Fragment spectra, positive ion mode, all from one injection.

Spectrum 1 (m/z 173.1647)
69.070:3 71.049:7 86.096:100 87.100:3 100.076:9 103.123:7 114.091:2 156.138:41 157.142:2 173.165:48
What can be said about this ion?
Ion formula C9H21N2O+; adduct and structure open. Class: Carboximidic acids and derivatives. Retention time: 0.5 min.
Fragment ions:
  173.165: precursor
  156.138: C9H18NO+ (loss of NH3)
  103.123: C5H15N2+ (loss of C4H6O)
  100.076: C5H10NO+ (loss of C4H11N)
  86.096: C5H12N+ (loss of C4H9NO)
  71.049: C4H7O+

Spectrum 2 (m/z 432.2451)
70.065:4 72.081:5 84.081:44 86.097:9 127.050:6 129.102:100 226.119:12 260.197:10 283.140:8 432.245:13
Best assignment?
C18H34N5O7+; most likely C18H33N5O7 as [M+H]+. No structure assigned. Class: Polypeptides. Retention time: 0.5 min.
Fragment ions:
  432.245: precursor
  283.140: C12H19N4O4+
  260.197: C12H26N3O3+
  226.119: C10H16N3O3+
  129.102: C6H13N2O+
  127.050: C5H7N2O2+
  86.097: C5H12N+
  84.081: C5H10N+
  72.081: C4H10N+
  70.065: C4H8N+

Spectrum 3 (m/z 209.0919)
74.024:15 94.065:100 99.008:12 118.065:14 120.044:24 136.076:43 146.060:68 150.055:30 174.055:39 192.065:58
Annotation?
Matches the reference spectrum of Kynurenine. Formula C10H12N2O3, ion [M+H]+, structure Nc1ccccc1C(=O)CC(N)C(=O)O. Belongs to Organooxygen compounds. Retention time: 0.5 min.
Fragment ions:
  192.065: C10H10NO3+ (loss of NH3)
  174.055: C10H8NO2+ (loss of H2O + NH3)
  150.055: C8H8NO2+ (loss of C2H5NO)
  146.060: C9H8NO+ (loss of CH5NO2)
  136.076: C8H10NO+ (piece *CC(=O)c1ccccc1N)
  120.044: C7H6NO+ (piece *C(=O)c1ccccc1N)
  118.065: C8H8N+ (loss of C2H5NO3)
  99.008: C4H3O3+
  94.065: C6H8N+ (piece *c1ccccc1N)
  74.024: C2H4NO2+

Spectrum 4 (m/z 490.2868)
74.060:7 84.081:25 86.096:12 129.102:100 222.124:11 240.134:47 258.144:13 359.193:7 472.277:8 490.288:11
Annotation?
C21H40N5O8+; most likely C21H39N5O8 as [M+H]+. No structure assigned. Class: Polypeptides. Retention time: 0.5 min.
Fragment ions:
  490.288: precursor
  472.277: C21H38N5O7+ (loss of H2O)
  359.193: C15H27N4O6+
  258.144: C11H20N3O4+
  240.134: C11H18N3O3+
  222.124: C11H16N3O2+
  129.102: C6H13N2O+
  86.096: C5H12N+
  84.081: C5H10N+
  74.060: C3H8NO+

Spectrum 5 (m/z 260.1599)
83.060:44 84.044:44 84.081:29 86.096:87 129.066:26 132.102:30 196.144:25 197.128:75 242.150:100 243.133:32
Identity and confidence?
C11H22N3O4+; most likely C11H21N3O4 as [M+H]+. No structure assigned. Class: Carboxylic acids and derivatives. Retention time: 0.5 min.
Fragment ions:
  243.133: C11H19N2O4+ (loss of NH3)
  242.150: C11H20N3O3+ (loss of H2O)
  197.128: C10H17N2O2+ (loss of CH5NO2)
  196.144: C10H18N3O+ (loss of CH2O2 + H2O)
  132.102: C6H14NO2+
  129.066: C5H9N2O2+
  86.096: C5H12N+
  84.081: C5H10N+
  84.044: C4H6NO+
  83.060: C4H7N2+
Candidates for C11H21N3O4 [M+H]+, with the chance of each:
  Gln-Ile, CCC(C)C(NC(=O)C(N)CCC(N)=O)C(=O)O (0.10)
  Gln-Leu, CC(C)CC(NC(=O)C(N)CCC(N)=O)C(=O)O (0.06)
  not listed (0.84)

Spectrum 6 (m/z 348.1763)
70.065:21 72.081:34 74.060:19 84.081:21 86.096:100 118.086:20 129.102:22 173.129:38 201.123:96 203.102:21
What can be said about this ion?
C14H26N3O7+; most likely C14H25N3O7 as [M+H]+. No structure assigned. Class: Polypeptides. Retention time: 0.5 min.
Fragment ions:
  203.102: C8H15N2O4+
  201.123: C9H17N2O3+
  173.129: C8H17N2O2+
  129.102: C6H13N2O+
  118.086: C5H12NO2+
  86.096: C5H12N+
  84.081: C5H10N+
  74.060: C3H8NO+
  72.081: C4H10N+
  70.065: C4H8N+
Candidates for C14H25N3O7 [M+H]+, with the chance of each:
  Leu-Ser-Glu, CC(C)CC(N)C(=O)NC(CO)C(=O)NC(CCC(=O)O)C(=O)O (0.14)
  not listed (0.86)

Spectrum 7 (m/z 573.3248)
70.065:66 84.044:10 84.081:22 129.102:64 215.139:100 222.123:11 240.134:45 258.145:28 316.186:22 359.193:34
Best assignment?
C25H45N6O9+; most likely C25H44N6O9 as [M+H]+. No structure assigned. Class: Polypeptides. Retention time: 0.5 min.
Fragment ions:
  359.193: C15H27N4O6+
  316.186: C14H26N3O5+
  258.145: C11H20N3O4+
  240.134: C11H18N3O3+
  222.123: C11H16N3O2+
  215.139: C10H19N2O3+
  129.102: C6H13N2O+
  84.081: C5H10N+
  84.044: C4H6NO+
  70.065: C4H8N+
Candidates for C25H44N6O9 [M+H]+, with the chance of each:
  CC(C)C(NC(=O)C1CCCN1C(=O)C(NC(=O)C(CCCCN)NC(=O)C(N)CCC(=O)O)C(C)O)C(=O)O (in silico) (0.15)
  not listed (0.85)

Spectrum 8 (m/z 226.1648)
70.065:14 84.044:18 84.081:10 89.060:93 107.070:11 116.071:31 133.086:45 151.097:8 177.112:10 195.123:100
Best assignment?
Ion formula C9H24NO5+; adduct and structure open. Class: Organooxygen compounds. Retention time: 0.5 min.
Fragment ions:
  195.123: C8H19O5+ (loss of CH5N)
  177.112: C8H17O4+ (loss of CH7NO)
  151.097: C6H15O4+ (loss of C3H9NO)
  133.086: C6H13O3+ (loss of C3H11NO2)
  107.070: C4H11O3+
  89.060: C4H9O2+

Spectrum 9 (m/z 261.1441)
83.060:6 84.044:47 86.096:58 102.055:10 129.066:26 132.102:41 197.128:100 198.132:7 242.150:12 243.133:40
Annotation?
C11H21N2O5+; most likely C11H20N2O5 as [M+H]+. No structure assigned. Class: Carboxylic acids and derivatives. Retention time: 0.5 min.
Fragment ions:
  243.133: C11H19N2O4+ (loss of H2O)
  197.128: C10H17N2O2+ (loss of CH2O2 + H2O)
  132.102: C6H14NO2+
  129.066: C5H9N2O2+
  102.055: C4H8NO2+
  86.096: C5H12N+
  84.044: C4H6NO+
  83.060: C4H7N2+
Candidates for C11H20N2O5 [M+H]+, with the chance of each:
  glutamylisoleucine, CCC(C)C(NC(=O)C(N)CCC(=O)O)C(=O)O (0.43)
  Glu-Leu, CC(C)CC(NC(=O)C(N)CCC(=O)O)C(=O)O (0.03)
  gamma-Glu-Ile, CCC(C)C(NC(=O)CCC(N)C(=O)O)C(=O)O (0.03)
  not listed (0.51)

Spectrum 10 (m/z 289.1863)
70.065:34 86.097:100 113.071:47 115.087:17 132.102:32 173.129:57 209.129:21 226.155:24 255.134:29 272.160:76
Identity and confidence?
C12H25N4O4+; most likely C12H24N4O4 as [M+H]+. No structure assigned. Retention time: 0.5 min.
Fragment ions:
  272.160: C12H22N3O4+ (loss of NH3)
  226.155: C11H20N3O2+ (loss of CH5NO2)
  209.129: C11H17N2O2+ (loss of CH8N2O2)
  173.129: C8H17N2O2+
  132.102: C6H14NO2+
  115.087: C5H11N2O+
  113.071: C5H9N2O+
  86.097: C5H12N+
  70.065: C4H8N+

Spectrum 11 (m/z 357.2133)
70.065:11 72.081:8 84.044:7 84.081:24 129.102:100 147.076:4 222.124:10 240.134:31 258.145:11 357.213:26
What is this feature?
Ion formula C16H29N4O5+; adduct and structure open. Retention time: 0.5 min.
Fragment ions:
  357.213: precursor
  258.145: C11H20N3O4+ (loss of C5H9NO)
  240.134: C11H18N3O3+
  222.124: C11H16N3O2+
  147.076: C5H11N2O3+
  129.102: C6H13N2O+
  84.081: C5H10N+
  84.044: C4H6NO+
  72.081: C4H10N+
  70.065: C4H8N+
Candidates, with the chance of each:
  Glu-Lys-Val, CC(C)C(NC(=O)C(CCCCN)NC(=O)C(N)CCC(=O)O)C(=O)O as [M+H-H2O]+ (0.17)
  CC(C)C(NC(=O)C(CCCCN)NC(=O)C1CCC(=O)N1)C(=O)O as [M+H]+ (in silico) (0.11)
  not listed (0.72)

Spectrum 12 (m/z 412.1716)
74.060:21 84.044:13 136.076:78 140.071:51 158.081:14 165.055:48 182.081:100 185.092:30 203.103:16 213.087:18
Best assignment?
C18H26N3O8+; most likely C18H25N3O8 as [M+H]+. No structure assigned. Retention time: 0.6 min.
Fragment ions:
  213.087: C9H13N2O4+
  203.103: C8H15N2O4+
  185.092: C8H13N2O3+
  182.081: C9H12NO3+
  165.055: C9H9O3+
  158.081: C7H12NO3+
  140.071: C7H10NO2+
  136.076: C8H10NO+
  84.044: C4H6NO+
  74.060: C3H8NO+
Candidates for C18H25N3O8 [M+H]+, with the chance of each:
  Glu-Thr-Tyr, CC(O)C(NC(=O)C(N)CCC(=O)O)C(=O)NC(Cc1ccc(O)cc1)C(=O)O (0.48)
  not listed (0.52)

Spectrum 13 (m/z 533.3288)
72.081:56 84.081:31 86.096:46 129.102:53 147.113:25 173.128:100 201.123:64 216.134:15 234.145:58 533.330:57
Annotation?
C23H45N6O8+; most likely C23H44N6O8 as [M+H]+. No structure assigned. Class: Polypeptides. Retention time: 0.6 min.
Fragment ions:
  533.330: precursor
  234.145: C9H20N3O4+
  216.134: C9H18N3O3+
  201.123: C9H17N2O3+
  173.128: C8H17N2O2+
  147.113: C6H15N2O2+
  129.102: C6H13N2O+
  86.096: C5H12N+
  84.081: C5H10N+
  72.081: C4H10N+

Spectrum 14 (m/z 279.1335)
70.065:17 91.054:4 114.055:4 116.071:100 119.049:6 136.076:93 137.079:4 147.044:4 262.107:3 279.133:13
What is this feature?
Neutral formula C14H18N2O4 ([M+H]+); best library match tyrosyl-proline, SMILES NC(Cc1ccc(O)cc1)C(=O)N1CCCC1C(=O)O. (Organic acids and derivatives > Carboxylic acids and derivatives). Retention time: 0.6 min.
Fragment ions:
  279.133: precursor
  262.107: C14H16NO4+ (loss of NH3)
  147.044: C9H7O2+
  136.076: C8H10NO+ tyrosine immonium
  119.049: C8H7O+
  116.071: C5H10NO2+ (piece *N1CCCC1C(=O)O)
  114.055: C5H8NO2+ (piece *N1CCCC1C(=O)O)
  91.054: C7H7+ benzyl/tropylium
  70.065: C4H8N+ pyrrolinium (proline/pyrrolidine immonium)

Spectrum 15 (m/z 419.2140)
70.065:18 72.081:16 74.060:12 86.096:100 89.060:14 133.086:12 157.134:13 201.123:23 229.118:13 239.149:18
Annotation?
C17H31N4O8+; most likely C17H30N4O8 as [M+H]+. No structure assigned. Retention time: 0.6 min.
Fragment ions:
  239.149: C10H23O6+
  229.118: C10H17N2O4+
  201.123: C9H17N2O3+
  157.134: C8H17N2O+
  133.086: C6H13O3+
  89.060: C4H9O2+
  86.096: C5H12N+
  74.060: C3H8NO+
  72.081: C4H10N+
  70.065: C4H8N+

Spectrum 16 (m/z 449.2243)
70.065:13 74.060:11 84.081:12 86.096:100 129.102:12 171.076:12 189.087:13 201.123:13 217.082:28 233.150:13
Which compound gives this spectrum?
C18H33N4O9+; most likely C18H32N4O9 as [M+H]+. No structure assigned. Class: Polypeptides. Retention time: 0.6 min.
Fragment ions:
  233.150: C10H21N2O4+
  217.082: C8H13N2O5+
  201.123: C9H17N2O3+
  189.087: C7H13N2O4+
  171.076: C7H11N2O3+
  129.102: C6H13N2O+
  86.096: C5H12N+
  84.081: C5H10N+
  74.060: C3H8NO+
  70.065: C4H8N+

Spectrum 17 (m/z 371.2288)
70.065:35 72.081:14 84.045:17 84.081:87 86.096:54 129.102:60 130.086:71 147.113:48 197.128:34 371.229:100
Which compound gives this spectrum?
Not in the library, but it fragments like PyroGlu-Pro-Lys (NCCCCC(NC(=O)C1CCCN1C(=O)C1CCC(=O)N1)C(=O)O) offset by +16.0313 = +CH4. Ion C17H31N4O5+, neutral C17H30N4O5. The formula is firmer than the structure. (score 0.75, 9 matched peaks). Retention time: 0.6 min.
Fragment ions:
  371.229: precursor
  197.128: C10H17N2O2+
  147.113: C6H15N2O2+
  130.086: C6H12NO2+
  129.102: C6H13N2O+
  86.096: C5H12N+
  84.081: C5H10N+
  84.045: C4H6NO+
  70.065: C4H8N+

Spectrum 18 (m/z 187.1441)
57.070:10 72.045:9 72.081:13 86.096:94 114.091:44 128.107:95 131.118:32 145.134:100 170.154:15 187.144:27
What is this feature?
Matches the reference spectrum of N-(5-acetamidopentyl)acetamide. Formula C9H18N2O2, ion [M+H]+, structure N(CCCCCNC(C)=O)C(C)=O. (Organic acids and derivatives > Carboxylic acids and derivatives). Retention time: 0.6 min.
Fragment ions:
  187.144: precursor
  145.134: C7H17N2O+ (loss of C2H2O)
  131.118: C6H15N2O+ (loss of C3H4O)
  128.107: C7H14NO+ (piece *CCCCCNC(C)=O)
  114.091: C6H12NO+ (piece *CCCCNC(C)=O)
  86.096: C5H12N+
  72.081: C4H10N+
  72.045: C3H6NO+

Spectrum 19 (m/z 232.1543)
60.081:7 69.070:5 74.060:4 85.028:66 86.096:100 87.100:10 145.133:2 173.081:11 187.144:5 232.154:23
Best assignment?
CAR 4:0, C11H21NO4, [M+H]+; acylcarnitine by its class-specific fragments. Retention time: 0.7 min.
Fragment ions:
  232.154: precursor
  173.081: C8H13O4+ (loss of C3H9N)
  86.096: C5H12N+
  85.028: C4H5O2+
  69.070: C5H9+
  60.081: C3H10N+

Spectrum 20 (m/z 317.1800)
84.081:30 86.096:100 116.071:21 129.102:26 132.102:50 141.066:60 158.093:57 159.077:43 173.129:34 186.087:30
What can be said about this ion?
C13H25N4O5+; most likely C13H24N4O5 as [M+H]+. No structure assigned. Class: Polypeptides. Retention time: 0.7 min.
Fragment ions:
  186.087: C7H12N3O3+
  173.129: C8H17N2O2+
  159.077: C6H11N2O3+
  158.093: C6H12N3O2+
  141.066: C6H9N2O2+
  132.102: C6H14NO2+
  129.102: C6H13N2O+
  116.071: C5H10NO2+
  86.096: C5H12N+
  84.081: C5H10N+
Candidates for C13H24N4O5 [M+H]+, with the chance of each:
  Asn-Ala-Ile, CCC(C)C(NC(=O)C(C)NC(=O)C(N)CC(N)=O)C(=O)O (0.11)
  Asn-Ala-Leu, CC(C)CC(NC(=O)C(C)NC(=O)C(N)CC(N)=O)C(=O)O (0.11)
  not listed (0.78)

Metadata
Organism or sample type: Homo sapiens
Acquired on: Q Exactive
Preparation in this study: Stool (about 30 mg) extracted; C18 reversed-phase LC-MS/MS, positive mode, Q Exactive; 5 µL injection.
Clinical group: inflammatory bowel disease
Material: feces
Method: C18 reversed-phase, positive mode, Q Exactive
Title: SEED - Hyperbaric
